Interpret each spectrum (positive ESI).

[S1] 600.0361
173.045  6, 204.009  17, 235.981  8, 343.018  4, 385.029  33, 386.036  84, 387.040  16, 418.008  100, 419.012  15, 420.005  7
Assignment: Unassigned. Elutes at 3.6 min.

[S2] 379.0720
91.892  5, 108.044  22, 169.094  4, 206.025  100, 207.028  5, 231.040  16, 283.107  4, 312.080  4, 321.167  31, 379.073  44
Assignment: Unassigned. Elutes at 3.4 min.

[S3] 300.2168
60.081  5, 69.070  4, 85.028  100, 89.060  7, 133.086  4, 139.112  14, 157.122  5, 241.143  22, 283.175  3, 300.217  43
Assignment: CAR 9:1, C16H29NO4, [M+H]+; acylcarnitine by its class-specific fragments. Double-bond position and branching are not determined. Elutes at 3.5 min.
Peak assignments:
60.081 C3H10N+
85.028 C4H5O2+
139.112 C9H15O+
157.122 C9H17O2+
241.143 C13H21O4+ loss of C3H9N
300.217 C16H30NO4+ (precursor)

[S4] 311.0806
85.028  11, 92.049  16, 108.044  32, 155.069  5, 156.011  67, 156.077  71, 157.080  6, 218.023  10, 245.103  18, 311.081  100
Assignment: Level 2: Sulfadimethoxine | C12H14N4O4S | [M+H]+ | COc1cc(NS(=O)(=O)c2ccc(N)cc2)nc(OC)n1 The spectrum does not separate it from Sulfadoxine (COc1ncnc(NS(=O)(=O)c2ccc(N)cc2)c1OC). Compound class: Benzene and substituted derivatives. Elutes at 3.4 min.
Peak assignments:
92.049 C6H6N+
108.044 C6H6NO+
156.011 C6H6NO2S+
156.077 C6H10N3O2+
218.023 C6H8N3O4S+ loss of C6H7N
245.103 C12H13N4O2+ loss of H2O2S
311.081 C12H15N4O4S+ (precursor)

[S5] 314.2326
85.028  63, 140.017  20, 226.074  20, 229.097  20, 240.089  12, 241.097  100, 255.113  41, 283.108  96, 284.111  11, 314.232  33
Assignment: Level 3: CAR 10:1 | C17H31NO4 | [M+H]+. The chain is known only by its carbons and double bonds. Elutes at 3.6 min.
Peak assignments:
85.028 C4H5O2+
314.232 C17H32NO4+ (precursor)

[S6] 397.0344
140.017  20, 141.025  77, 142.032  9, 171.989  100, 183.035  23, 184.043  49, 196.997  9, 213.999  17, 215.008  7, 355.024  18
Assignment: Not annotated. Elutes at 3.3 min.

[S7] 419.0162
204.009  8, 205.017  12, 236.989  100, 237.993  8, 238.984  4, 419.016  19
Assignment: Unassigned. Elutes at 3.3 min.

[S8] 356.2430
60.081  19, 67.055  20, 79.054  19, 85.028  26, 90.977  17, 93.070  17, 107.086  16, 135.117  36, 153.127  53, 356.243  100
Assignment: [M+H]+ of CAR 12:2;O, C19H33NO5 (rule-based lipid annotation). Only the carbons, unsaturation and extra oxygens of the chain are known. Elutes at 3.6 min.
Peak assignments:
60.081 C3H10N+
67.055 C5H7+
79.054 C6H7+
85.028 C4H5O2+
93.070 C7H9+
107.086 C8H11+
135.117 C10H15+
153.127 C10H17O+
356.243 C19H34NO5+ (precursor)

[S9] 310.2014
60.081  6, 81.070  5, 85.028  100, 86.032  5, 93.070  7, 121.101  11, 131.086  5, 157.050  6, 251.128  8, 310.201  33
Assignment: acylcarnitine; CAR 10:3; C17H27NO4; [M+H]+. Elutes at 3.3 min.
Peak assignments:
60.081 C3H10N+
81.070 C6H9+
85.028 C4H5O2+
93.070 C7H9+
121.101 C9H13+
131.086 C10H11+
157.050 C7H9O4+
251.128 C14H19O4+ loss of C3H9N
310.201 C17H28NO4+ (precursor)

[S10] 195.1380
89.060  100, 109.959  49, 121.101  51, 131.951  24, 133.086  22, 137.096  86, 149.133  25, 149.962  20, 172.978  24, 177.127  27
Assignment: Likely formula C12H18O2 ([M+H]+, ion C12H19O2+). (p = 0.90). Elutes at 3.6 min.
Peak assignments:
121.101 C9H13+ loss of C3H6O2
137.096 C9H13O+ loss of C3H6O
149.133 C11H17+ loss of CH2O2
177.127 C12H17O+ loss of H2O

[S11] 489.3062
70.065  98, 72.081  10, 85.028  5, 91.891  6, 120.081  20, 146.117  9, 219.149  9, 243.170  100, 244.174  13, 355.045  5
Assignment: Likely formula C26H40N4O5 ([M+H]+, ion C26H41N4O5+). Likely class: Polypeptides. (p = 0.97). Elutes at 3.4 min.
Peak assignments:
70.065 C4H8N+
72.081 C4H10N+
85.028 C4H5O2+
120.081 C8H10N+
146.117 C7H16NO2+
219.149 C13H19N2O+
243.170 C12H23N2O3+
Structure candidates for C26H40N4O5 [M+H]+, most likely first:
COC(=O)C(CC(C)C)NC(=O)C1CCCN1C(=O)C(Cc1ccccc1)NC(=O)C(N)C(C)C (in silico) (0.16)
other (0.84)

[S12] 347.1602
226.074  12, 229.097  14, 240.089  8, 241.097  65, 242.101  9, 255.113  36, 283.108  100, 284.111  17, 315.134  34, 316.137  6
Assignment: Likely formula C18H22N2O5 ([M+H]+, ion C18H23N2O5+). (p = 0.97). Elutes at 3.6 min.
Peak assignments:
226.074 C13H10N2O2+•
229.097 C13H13N2O2+
241.097 C14H13N2O2+
255.113 C15H15N2O2+ loss of C3H8O3
283.108 C16H15N2O3+ loss of C2H8O2
315.134 C17H19N2O4+ loss of CH4O

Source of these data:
Sample origin: Homo sapiens
Mass spectrometer: Q Exactive
Preparation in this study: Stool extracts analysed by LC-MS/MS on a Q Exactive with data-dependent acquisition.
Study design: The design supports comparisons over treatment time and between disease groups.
Material: feces
Time: week 0
Clinical group: Crohn's disease
Title: Untargeted Metabolomics Samples UCSD
Keywords: untargeted metabolomics, LCMS
Accession: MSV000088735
